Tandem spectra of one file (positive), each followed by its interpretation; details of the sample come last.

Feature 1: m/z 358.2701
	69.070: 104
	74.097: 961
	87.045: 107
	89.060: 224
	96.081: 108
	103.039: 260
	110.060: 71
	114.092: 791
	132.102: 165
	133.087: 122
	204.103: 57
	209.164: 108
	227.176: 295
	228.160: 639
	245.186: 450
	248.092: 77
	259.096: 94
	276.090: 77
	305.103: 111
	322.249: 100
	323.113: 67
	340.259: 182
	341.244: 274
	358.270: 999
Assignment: Likely formula C18H35N3O4 ([M+H]+, ion C18H36N3O4+). Estimated probability 0.96. tR 2.3 min.
Structure candidates for C18H35N3O4 [M+H]+, most likely first: 6-[6-(6-aminohexanoylamino)hexanoylamino]hexanoic acid, NCCCCCC(=O)NCCCCCC(=O)NCCCCCC(=O)O (0.43) | none of these (0.57)
Fragment ions: 358.270: precursor | 341.244: C18H33N2O4+ loss of NH3 | 322.249: C18H32N3O2+ loss of 2 H2O | 245.186: C12H25N2O3+ loss of C6H11NO | 228.160: C12H22NO3+ loss of C6H14N2O | 227.176: C12H23N2O2+ loss of C6H13NO2 | 132.102: C6H14NO2+ | 114.092: C6H12NO+ | 110.060: C6H8NO+ | 103.039: C4H7O3+ | 96.081: C6H10N+ | 87.045: C4H7O2+ | 74.097: C4H12N+ | 69.070: C5H9+

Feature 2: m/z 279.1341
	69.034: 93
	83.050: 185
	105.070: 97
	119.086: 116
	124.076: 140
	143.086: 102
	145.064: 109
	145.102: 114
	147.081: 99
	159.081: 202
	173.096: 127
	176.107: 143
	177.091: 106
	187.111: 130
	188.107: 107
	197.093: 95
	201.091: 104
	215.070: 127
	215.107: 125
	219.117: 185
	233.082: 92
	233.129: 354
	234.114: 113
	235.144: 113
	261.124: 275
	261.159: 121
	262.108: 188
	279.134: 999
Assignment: Best ion formula, uncertain: C14H19N2O4+. Estimated probability 0.60. tR 2.5 min.
Fragment ions: 279.134: precursor | 262.108: C14H16NO4+ loss of NH3 | 261.124: C14H17N2O3+ loss of H2O | 235.144: C13H19N2O2+ loss of CO2 | 234.114: C13H16NO3+ loss of CH3NO | 233.129: C13H17N2O2+ loss of CH2O2 | 233.082: C13H13O4+ loss of CH6N2 | 215.070: C13H11O3+ loss of CH8N2O | 201.091: C13H13O2+ loss of CH6N2O2 | 197.093: C9H13N2O3+ loss of C5H6O | 188.107: C12H14NO+ loss of C2H5NO3 | 187.111: C13H15O+ loss of CH4N2O3 | 177.091: C11H13O2+ loss of C3H6N2O2 | 176.107: C11H14NO+ loss of C3H5NO3 | 173.096: C12H13O+ loss of C2H6N2O3 | 159.081: C11H11O+ loss of C3H8N2O3 | 147.081: C10H11O+ loss of C4H8N2O3 | 145.102: C11H13+ loss of C3H6N2O4 | 143.086: C11H11+ loss of C3H8N2O4 | 124.076: C7H10NO+ loss of C7H9NO3 | 119.086: C9H11+ loss of C5H8N2O4 | 105.070: C8H9+ loss of C6H10N2O4 | 83.050: C5H7O+ loss of C9H12N2O3 | 69.034: C4H5O+

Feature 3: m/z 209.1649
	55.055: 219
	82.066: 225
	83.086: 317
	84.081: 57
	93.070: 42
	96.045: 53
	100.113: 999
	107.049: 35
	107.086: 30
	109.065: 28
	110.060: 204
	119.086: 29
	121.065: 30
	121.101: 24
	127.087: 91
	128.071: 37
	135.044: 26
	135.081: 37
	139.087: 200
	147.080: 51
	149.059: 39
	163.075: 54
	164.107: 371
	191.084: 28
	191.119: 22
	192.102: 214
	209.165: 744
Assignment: Composition C12H21N2O+; not identified further. Estimated probability 1.00. tR 2.3 min.
Fragment ions: 209.165: precursor | 164.107: C10H14NO+ loss of C2H7N | 139.087: C7H11N2O+ loss of C5H10 | 127.087: C6H11N2O+ loss of C6H10 | 110.060: C6H8NO+ loss of C6H13N | 100.113: C6H14N+ loss of C6H7NO | 96.045: C5H6NO+ loss of C7H15N | 93.070: C7H9+ loss of C5H12N2O | 84.081: C5H10N+ loss of C7H11NO | 83.086: C6H11+ loss of C6H10N2O | 82.066: C5H8N+ loss of C7H13NO | 55.055: C4H7+ loss of C8H14N2O

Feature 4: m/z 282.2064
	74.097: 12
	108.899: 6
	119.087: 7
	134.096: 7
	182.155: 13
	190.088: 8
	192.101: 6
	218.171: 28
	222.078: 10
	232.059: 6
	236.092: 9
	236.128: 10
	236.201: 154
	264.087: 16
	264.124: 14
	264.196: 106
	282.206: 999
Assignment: Composition C16H28NO3+; not identified further. Estimated probability 0.99. tR 2.6 min.
Fragment ions: 282.206: precursor | 264.196: C16H26NO2+ loss of H2O | 236.201: C15H26NO+ loss of CH2O2 | 182.155: C11H20NO+ loss of C5H8O2 | 134.096: C9H12N+ loss of C7H16O3 | 74.097: C4H12N+

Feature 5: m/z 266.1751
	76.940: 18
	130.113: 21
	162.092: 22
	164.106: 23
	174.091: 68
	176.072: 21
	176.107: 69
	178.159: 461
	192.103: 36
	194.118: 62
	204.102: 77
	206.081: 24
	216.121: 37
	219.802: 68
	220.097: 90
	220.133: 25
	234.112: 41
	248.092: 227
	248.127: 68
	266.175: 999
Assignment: Composition C15H24NO3+; not identified further. Estimated probability 0.99. tR 2.3 min.
Fragment ions: 266.175: precursor | 204.102: C12H14NO2+ loss of C3H10O | 194.118: C11H16NO2+ loss of C4H8O | 192.103: C11H14NO2+ loss of C4H10O | 178.159: C12H20N+ loss of C3H4O3 | 176.107: C11H14NO+ loss of C4H10O2 | 162.092: C10H12NO+ loss of C5H12O2

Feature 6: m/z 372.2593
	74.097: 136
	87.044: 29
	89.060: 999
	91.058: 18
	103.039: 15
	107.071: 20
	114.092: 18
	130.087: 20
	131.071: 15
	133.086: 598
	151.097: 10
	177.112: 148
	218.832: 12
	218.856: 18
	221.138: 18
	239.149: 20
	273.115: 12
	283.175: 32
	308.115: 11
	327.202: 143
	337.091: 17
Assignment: Likely formula C16H34O8 ([M+NH4]+, ion C16H38NO8+). Estimated probability 0.97. tR 2.6 min.
Structure candidates for C16H34O8 [M+NH4]+, most likely first: CCOCCOCCOCCOCCOCCOCCOCCO (0.30) | none of these (0.70)
Fragment ions: 327.202: C14H31O8+ loss of C2H7N | 177.112: C8H17O4+ loss of C8H21NO4 | 133.086: C6H13O3+ | 89.060: C4H9O2+

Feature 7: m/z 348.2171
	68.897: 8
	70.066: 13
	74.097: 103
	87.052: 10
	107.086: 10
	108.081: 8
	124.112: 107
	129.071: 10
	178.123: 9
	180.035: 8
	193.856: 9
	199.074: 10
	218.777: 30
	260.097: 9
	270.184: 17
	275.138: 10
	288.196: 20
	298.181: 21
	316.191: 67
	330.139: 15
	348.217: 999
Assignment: Composition C20H30NO4+; not identified further. Estimated probability 1.00. tR 3.0 min.
Fragment ions: 348.217: precursor | 316.191: C19H26NO3+ loss of CH4O | 298.181: C19H24NO2+ loss of CH6O2 | 288.196: C18H26NO2+ loss of C2H4O2 | 178.123: C11H16NO+ loss of C9H14O3 | 129.071: C10H9+ | 124.112: C8H14N+ | 108.081: C7H10N+ | 107.086: C8H11+ | 74.097: C4H12N+ | 70.066: C4H8N+

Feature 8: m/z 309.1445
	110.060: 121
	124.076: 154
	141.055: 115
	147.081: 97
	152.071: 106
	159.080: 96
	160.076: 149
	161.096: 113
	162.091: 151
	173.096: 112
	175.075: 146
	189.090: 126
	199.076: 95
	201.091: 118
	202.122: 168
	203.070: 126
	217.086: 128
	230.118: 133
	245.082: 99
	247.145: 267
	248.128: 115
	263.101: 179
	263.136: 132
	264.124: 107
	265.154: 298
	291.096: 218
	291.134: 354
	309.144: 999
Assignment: Composition C15H21N2O5+; not identified further. Estimated probability 0.98. tR 2.3 min.
Fragment ions: 309.144: precursor | 291.134: C15H19N2O4+ loss of H2O | 264.124: C14H18NO4+ loss of CH3NO | 248.128: C14H18NO3+ loss of CH3NO2 | 247.145: C14H19N2O2+ loss of CH2O3 | 245.082: C14H13O4+ loss of CH8N2O | 230.118: C14H16NO2+ loss of CH5NO3 | 217.086: C13H13O3+ loss of C2H8N2O2 | 203.070: C12H11O3+ loss of C3H10N2O2 | 202.122: C13H16NO+ loss of C2H5NO4 | 201.091: C13H13O2+ loss of C2H8N2O3 | 199.076: C13H11O2+ loss of C2H10N2O3 | 175.075: C11H11O2+ loss of C4H10N2O3 | 173.096: C12H13O+ loss of C3H8N2O4 | 162.091: C10H12NO+ loss of C5H9NO4 | 161.096: C11H13O+ loss of C4H8N2O4 | 160.076: C10H10NO+ loss of C5H11NO4 | 159.080: C11H11O+ loss of C4H10N2O4 | 152.071: C8H10NO2+ loss of C7H11NO3 | 147.081: C10H11O+ loss of C5H10N2O4 | 141.055: C7H9O3+ loss of C8H12N2O2 | 124.076: C7H10NO+ loss of C8H11NO4 | 110.060: C6H8NO+ loss of C9H13NO4

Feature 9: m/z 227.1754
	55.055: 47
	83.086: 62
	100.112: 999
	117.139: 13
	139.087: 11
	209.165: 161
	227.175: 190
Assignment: Composition C12H23N2O2+; not identified further. Estimated probability 1.00. tR 2.3 min.
Fragment ions: 227.175: precursor | 209.165: C12H21N2O+ loss of H2O | 100.112: C6H14N+ loss of C6H9NO2 | 83.086: C6H11+ loss of C6H12N2O2 | 55.055: C4H7+ loss of C8H16N2O2

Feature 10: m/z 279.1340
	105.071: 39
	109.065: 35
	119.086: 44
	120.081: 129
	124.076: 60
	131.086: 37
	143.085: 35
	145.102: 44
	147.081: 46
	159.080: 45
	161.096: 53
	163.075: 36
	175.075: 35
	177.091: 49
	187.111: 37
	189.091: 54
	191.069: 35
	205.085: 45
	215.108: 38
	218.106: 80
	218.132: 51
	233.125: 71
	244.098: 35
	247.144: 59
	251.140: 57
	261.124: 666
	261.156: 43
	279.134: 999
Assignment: Best ion formula, uncertain: C14H19N2O4+. Estimated probability 0.82. tR 2.9 min.
Fragment ions: 279.134: precursor | 261.124: C14H17N2O3+ loss of H2O | 251.140: C13H19N2O3+ loss of CO | 244.098: C14H14NO3+ loss of H2O + NH3 | 218.106: C12H14N2O2+• | 189.091: C12H13O2+ loss of C2H6N2O2 | 177.091: C11H13O2+ loss of C3H6N2O2 | 175.075: C11H11O2+ loss of C3H8N2O2 | 163.075: C10H11O2+ loss of C4H8N2O2 | 161.096: C11H13O+ loss of C3H6N2O3 | 159.080: C11H11O+ loss of C3H8N2O3 | 147.081: C10H11O+ loss of C4H8N2O3 | 145.102: C11H13+ loss of C3H6N2O4 | 143.085: C11H11+ loss of C3H8N2O4 | 131.086: C10H11+ loss of C4H8N2O4 | 124.076: C7H10NO+ loss of C7H9NO3 | 120.081: C8H10N+ loss of C6H9NO4 | 119.086: C9H11+ loss of C5H8N2O4 | 109.065: C7H9O+ loss of C7H10N2O3 | 105.071: C8H9+ loss of C6H10N2O4

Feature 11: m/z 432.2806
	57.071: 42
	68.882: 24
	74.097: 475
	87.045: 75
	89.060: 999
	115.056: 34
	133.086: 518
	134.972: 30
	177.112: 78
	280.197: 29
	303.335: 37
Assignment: Composition C18H42NO10+; not identified further. Estimated probability 1.00. tR 2.8 min.
Fragment ions: 177.112: C8H17O4+ | 133.086: C6H13O3+ | 89.060: C4H9O2+ | 87.045: C4H7O2+ | 57.071: C4H9+

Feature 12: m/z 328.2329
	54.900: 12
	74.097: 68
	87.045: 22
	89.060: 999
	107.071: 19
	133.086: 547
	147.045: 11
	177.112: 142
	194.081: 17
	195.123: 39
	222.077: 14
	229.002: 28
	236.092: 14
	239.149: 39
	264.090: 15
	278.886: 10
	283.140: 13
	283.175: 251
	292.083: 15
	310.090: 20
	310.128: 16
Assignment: Likely formula C14H30O7 ([M+NH4]+, ion C14H34NO7+). Estimated probability 0.94. tR 2.2 min.
Structure candidates for C14H30O7 [M+NH4]+, most likely first: CCOCCOCCOCCOCCOCCOCCO (0.48) | CCC(O)COCCOCCOCCOCCOCCO (0.03) | none of these (0.49)
Fragment ions: 283.175: C12H27O7+ loss of C2H7N | 177.112: C8H17O4+ loss of C6H17NO3 | 133.086: C6H13O3+ loss of C8H21NO4 | 89.060: C4H9O2+

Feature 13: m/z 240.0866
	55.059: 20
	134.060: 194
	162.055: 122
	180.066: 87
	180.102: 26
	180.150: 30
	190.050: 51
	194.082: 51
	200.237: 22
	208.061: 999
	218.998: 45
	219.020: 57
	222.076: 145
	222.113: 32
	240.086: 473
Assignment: Likely formula C11H13NO5 ([M+H]+, ion C11H14NO5+). Estimated probability 0.97. tR 2.9 min.
Fragment ions: 240.086: precursor | 208.061: C10H10NO4+ loss of CH4O | 194.082: C10H12NO3+ loss of CH2O2 | 190.050: C10H8NO3+ loss of CH6O2 | 180.066: C9H10NO3+ loss of C2H4O2 | 162.055: C9H8NO2+ loss of C2H6O3 | 134.060: C8H8NO+ loss of C3H6O4

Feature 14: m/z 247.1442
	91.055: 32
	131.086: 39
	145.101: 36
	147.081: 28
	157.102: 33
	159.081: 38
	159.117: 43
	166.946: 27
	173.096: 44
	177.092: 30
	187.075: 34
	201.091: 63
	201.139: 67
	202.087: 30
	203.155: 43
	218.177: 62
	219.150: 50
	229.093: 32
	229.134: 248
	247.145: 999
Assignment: Composition C14H19N2O2+; not identified further. Estimated probability 0.99. tR 2.3 min.
Fragment ions: 247.145: precursor | 229.134: C14H17N2O+ loss of H2O | 219.150: C13H19N2O+ loss of CO | 203.155: C13H19N2+ loss of CO2 | 202.087: C12H12NO2+ loss of C2H7N | 201.139: C13H17N2+ loss of CH2O2 | 201.091: C13H13O2+ loss of CH6N2 | 187.075: C12H11O2+ loss of C2H8N2 | 177.092: C11H13O2+ loss of C3H6N2 | 173.096: C12H13O+ loss of C2H6N2O | 159.117: C12H15+ loss of C2H4N2O2 | 159.081: C11H11O+ loss of C3H8N2O | 157.102: C12H13+ loss of C2H6N2O2 | 147.081: C10H11O+ loss of C4H8N2O | 145.101: C11H13+ loss of C3H6N2O2 | 131.086: C10H11+ loss of C4H8N2O2 | 91.055: C7H7+ loss of C7H12N2O2

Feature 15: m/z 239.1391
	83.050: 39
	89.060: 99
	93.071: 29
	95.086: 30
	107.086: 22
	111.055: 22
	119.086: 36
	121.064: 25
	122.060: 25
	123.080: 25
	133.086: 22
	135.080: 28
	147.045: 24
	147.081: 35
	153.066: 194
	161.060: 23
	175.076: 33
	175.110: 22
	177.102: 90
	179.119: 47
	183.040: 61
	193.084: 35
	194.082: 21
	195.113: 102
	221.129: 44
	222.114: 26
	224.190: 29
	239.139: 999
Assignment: Composition C12H19N2O3+; not identified further. Estimated probability 0.97. tR 2.2 min.
Fragment ions: 239.139: precursor | 221.129: C12H17N2O2+ loss of H2O | 195.113: C10H15N2O2+ loss of C2H4O | 194.082: C10H12NO3+ loss of C2H7N | 179.119: C10H15N2O+ loss of C2H4O2 | 177.102: C10H13N2O+ loss of C2H6O2 | 175.076: C11H11O2+ loss of CH8N2O | 161.060: C10H9O2+ loss of C2H10N2O | 153.066: C7H9N2O2+ loss of C5H10O | 147.081: C10H11O+ loss of C2H8N2O2 | 147.045: C9H7O2+ loss of C3H12N2O | 135.080: C9H11O+ loss of C3H8N2O2 | 123.080: C8H11O+ loss of C4H8N2O2 | 122.060: C7H8NO+ loss of C5H11NO2 | 121.064: C8H9O+ loss of C4H10N2O2 | 119.086: C9H11+ loss of C3H8N2O3 | 111.055: C5H7N2O+ loss of C7H12O2 | 107.086: C8H11+ loss of C4H8N2O3 | 95.086: C7H11+ loss of C5H8N2O3 | 93.071: C7H9+ loss of C5H10N2O3 | 83.050: C5H7O+ loss of C7H12N2O2

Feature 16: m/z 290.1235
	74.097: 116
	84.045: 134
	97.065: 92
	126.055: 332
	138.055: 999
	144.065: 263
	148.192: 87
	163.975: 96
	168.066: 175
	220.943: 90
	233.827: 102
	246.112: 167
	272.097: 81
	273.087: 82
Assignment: Likely formula C12H19NO7 ([M+H]+, ion C12H20NO7+). Estimated probability 0.91. tR 2.4 min.
Structure candidates for C12H19NO7 [M+H]+, most likely first: C=C(C)C(=O)OC1OC(CO)C(O)C(O)C1NC(C)=O (0.08) | C=C(C)C(=O)OCC1OC(O)C(NC(C)=O)C(O)C1O (0.06) | none of these (0.86)
Fragment ions: 168.066: C8H10NO3+ loss of C4H10O4 | 144.065: C6H10NO3+ loss of C6H10O4 | 138.055: C7H8NO2+ loss of C5H12O5 | 126.055: C6H8NO2+ loss of C6H12O5 | 97.065: C6H9O+ loss of C6H11NO6 | 84.045: C4H6NO+ | 74.097: C4H12N+

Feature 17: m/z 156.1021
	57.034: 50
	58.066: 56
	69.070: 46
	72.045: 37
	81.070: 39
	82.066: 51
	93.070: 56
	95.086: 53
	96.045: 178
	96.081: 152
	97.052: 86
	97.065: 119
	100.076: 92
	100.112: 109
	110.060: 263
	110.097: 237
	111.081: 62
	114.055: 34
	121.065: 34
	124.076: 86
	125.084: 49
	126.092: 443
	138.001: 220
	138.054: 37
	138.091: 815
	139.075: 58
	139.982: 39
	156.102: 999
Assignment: Likely formula C8H13NO2 ([M+H]+, ion C8H14NO2+). Estimated probability 0.81. tR 2.4 min.
Fragment ions: 156.102: precursor | 139.075: C8H11O2+ loss of NH3 | 138.091: C8H12NO+ loss of H2O | 126.092: C7H12NO+ loss of CH2O | 124.076: C7H10NO+ loss of CH4O | 121.065: C8H9O+ loss of H2O + NH3 | 114.055: C5H8NO2+ loss of C3H6 | 111.081: C7H11O+ loss of CH3NO | 110.097: C7H12N+ loss of CH2O2 | 110.060: C6H8NO+ loss of C2H6O | 100.112: C6H14N+ loss of C2O2 | 100.076: C5H10NO+ loss of C3H4O | 97.065: C6H9O+ loss of C2H5NO | 96.081: C6H10N+ loss of C2H4O2 | 96.045: C5H6NO+ loss of C3H8O | 95.086: C7H11+ loss of CH3NO2 | 93.070: C7H9+ loss of CH5NO2 | 82.066: C5H8N+ loss of C3H6O2 | 81.070: C6H9+ loss of C2H5NO2 | 72.045: C3H6NO+ loss of C5H8O | 69.070: C5H9+ loss of C3H5NO2 | 58.066: C3H8N+ loss of C5H6O2 | 57.034: C3H5O+ loss of C5H9NO

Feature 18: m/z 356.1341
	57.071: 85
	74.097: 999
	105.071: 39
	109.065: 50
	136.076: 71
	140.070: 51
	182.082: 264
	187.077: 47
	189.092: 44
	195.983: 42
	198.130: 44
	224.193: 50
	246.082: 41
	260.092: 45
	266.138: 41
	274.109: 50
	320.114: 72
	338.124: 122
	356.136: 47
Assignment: Likely formula C16H21NO8 ([M+H]+, ion C16H22NO8+). Estimated probability 0.91. tR 2.6 min.
Structure candidates for C16H21NO8 [M+H]+, most likely first: O=C(O)C(Cc1ccc(O)cc1)NC(=O)C1(O)CC(O)C(O)C(O)C1 (in silico) (0.16) | none of these (0.84)
Fragment ions: 356.136: precursor | 338.124: C16H20NO7+ loss of H2O | 320.114: C16H18NO6+ loss of 2 H2O | 274.109: C15H16NO4+ loss of CH6O4 | 260.092: C14H14NO4+ loss of C2H8O4 | 189.092: C12H13O2+ loss of C4H9NO6 | 182.082: C9H12NO3+ loss of C7H10O5 | 136.076: C8H10NO+ | 109.065: C7H9O+ | 74.097: C4H12N+ | 57.071: C4H9+

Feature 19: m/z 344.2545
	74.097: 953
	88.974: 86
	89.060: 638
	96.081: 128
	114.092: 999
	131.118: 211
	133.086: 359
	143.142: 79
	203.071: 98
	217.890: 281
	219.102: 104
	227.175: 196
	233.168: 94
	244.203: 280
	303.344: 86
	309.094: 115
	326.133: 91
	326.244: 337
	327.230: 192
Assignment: Likely formula C17H33N3O4 ([M+H]+, ion C17H34N3O4+). Estimated probability 0.85. tR 2.7 min.
Fragment ions: 326.244: C17H32N3O3+ loss of H2O | 244.203: C12H26N3O2+ loss of C5H8O2 | 227.175: C12H23N2O2+ loss of C5H11NO2 | 131.118: C6H15N2O+ | 114.092: C6H12NO+ | 96.081: C6H10N+ | 74.097: C4H12N+

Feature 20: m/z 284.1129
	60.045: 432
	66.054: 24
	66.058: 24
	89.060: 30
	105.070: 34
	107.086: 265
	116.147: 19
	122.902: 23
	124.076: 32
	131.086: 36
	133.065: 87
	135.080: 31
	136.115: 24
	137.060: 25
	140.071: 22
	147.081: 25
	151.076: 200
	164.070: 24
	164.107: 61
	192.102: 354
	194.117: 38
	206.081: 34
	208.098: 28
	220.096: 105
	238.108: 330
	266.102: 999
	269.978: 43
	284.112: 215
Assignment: Likely formula C13H17NO6 ([M+H]+, ion C13H18NO6+). Estimated probability 0.92. tR 2.5 min.
Fragment ions: 284.112: precursor | 266.102: C13H16NO5+ loss of H2O | 238.108: C12H16NO4+ loss of CH2O2 | 192.102: C11H14NO2+ loss of C2H4O4 | 164.107: C10H14NO+ loss of C3H4O5 | 151.076: C9H11O2+ loss of C4H7NO4 | 133.065: C9H9O+ loss of C4H9NO5 | 107.086: C8H11+ loss of C5H7NO6 | 60.045: C2H6NO+

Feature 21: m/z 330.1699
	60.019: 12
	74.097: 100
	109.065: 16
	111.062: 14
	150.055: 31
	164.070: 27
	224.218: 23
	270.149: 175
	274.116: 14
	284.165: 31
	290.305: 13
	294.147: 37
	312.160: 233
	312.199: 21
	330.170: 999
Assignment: Composition C19H24NO4+; not identified further. Estimated probability 1.00. tR 3.1 min.
Fragment ions: 330.170: precursor | 312.160: C19H22NO3+ loss of H2O | 284.165: C18H22NO2+ loss of CH2O2 | 270.149: C17H20NO2+ loss of C2H4O2 | 164.070: C9H10NO2+ loss of C10H14O2 | 150.055: C8H8NO2+ loss of C11H16O2 | 109.065: C7H9O+ | 74.097: C4H12N+

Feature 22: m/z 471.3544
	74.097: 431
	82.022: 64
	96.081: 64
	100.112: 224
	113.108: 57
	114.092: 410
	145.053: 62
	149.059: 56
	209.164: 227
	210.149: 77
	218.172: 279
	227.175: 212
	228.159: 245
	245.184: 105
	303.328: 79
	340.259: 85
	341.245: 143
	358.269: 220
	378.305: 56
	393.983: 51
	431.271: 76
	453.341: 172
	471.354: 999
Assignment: Likely formula C24H46N4O5 ([M+H]+, ion C24H47N4O5+). Estimated probability 0.95. tR 2.9 min.
Structure candidates for C24H46N4O5 [M+H]+, most likely first: NCCCCCC(=O)NCCCCCC(=O)NCCCCCC(=O)NCCCCCC(=O)O (0.52) | none of these (0.48)
Fragment ions: 471.354: precursor | 341.245: C18H33N2O4+ loss of C6H14N2O | 228.159: C12H22NO3+ | 210.149: C12H20NO2+ | 145.053: C9H7NO+• | 114.092: C6H12NO+ | 113.108: C6H13N2+ | 100.112: C6H14N+ | 96.081: C6H10N+ | 74.097: C4H12N+

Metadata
Source given for the study: environmental samples
Mass spectrometer: Q Exactive HF
Preparation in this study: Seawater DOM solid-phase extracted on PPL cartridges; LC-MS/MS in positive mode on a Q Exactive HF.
Setting: incubation experiment E1
Method: LC-MS/MS positive mode, Q Exactive HF
Extract: PPL solid-phase extraction
Material: seawater dissolved organic matter
Project: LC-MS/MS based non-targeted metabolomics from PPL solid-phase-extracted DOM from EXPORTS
Keywords: DOM, LC-MS/MS
